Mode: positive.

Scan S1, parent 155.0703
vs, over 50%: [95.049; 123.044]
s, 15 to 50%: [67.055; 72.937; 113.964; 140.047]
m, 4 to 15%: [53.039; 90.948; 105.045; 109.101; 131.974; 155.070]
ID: Composition C8H11O3+; not identified further. Likely class: Phenols. May be an in-source fragment. Observed at 162 s.
Peaks:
155.070 C8H11O3+ (precursor)
140.047 C7H8O3+•
123.044 C7H7O2+
95.049 C6H7O+
67.055 C5H7+
53.039 C4H5+

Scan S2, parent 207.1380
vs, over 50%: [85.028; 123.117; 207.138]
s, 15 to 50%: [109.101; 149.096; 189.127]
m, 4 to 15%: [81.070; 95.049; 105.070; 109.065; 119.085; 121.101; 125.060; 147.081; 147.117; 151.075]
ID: Composition C13H19O2+; not identified further. Observed at 160 s.
Peaks:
207.138 C13H19O2+ (precursor)
189.127 C13H17O+
151.075 C9H11O2+
149.096 C10H13O+
147.117 C11H15+
147.081 C10H11O+
125.060 C7H9O2+
123.117 C9H15+
121.101 C9H13+
119.085 C9H11+
109.101 C8H13+
109.065 C7H9O+
105.070 C8H9+
95.049 C6H7O+
85.028 C4H5O2+
81.070 C6H9+

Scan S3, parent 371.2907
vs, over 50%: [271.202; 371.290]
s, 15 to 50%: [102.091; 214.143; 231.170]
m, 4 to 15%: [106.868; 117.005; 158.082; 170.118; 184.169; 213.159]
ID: Likely formula C20H38N2O4 ([M+H]+, ion C20H39N2O4+). Observed at 168 s.
Peaks:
371.290 C20H39N2O4+ (precursor)
271.202 C14H27N2O3+
231.170 C11H23N2O3+
214.143 C11H20NO3+
213.159 C11H21N2O2+
184.169 C11H22NO+
170.118 C9H16NO2+
158.082 C7H12NO3+
102.091 C5H12NO+

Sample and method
Source given for the study: environmental samples
MS platform: Q Exactive
This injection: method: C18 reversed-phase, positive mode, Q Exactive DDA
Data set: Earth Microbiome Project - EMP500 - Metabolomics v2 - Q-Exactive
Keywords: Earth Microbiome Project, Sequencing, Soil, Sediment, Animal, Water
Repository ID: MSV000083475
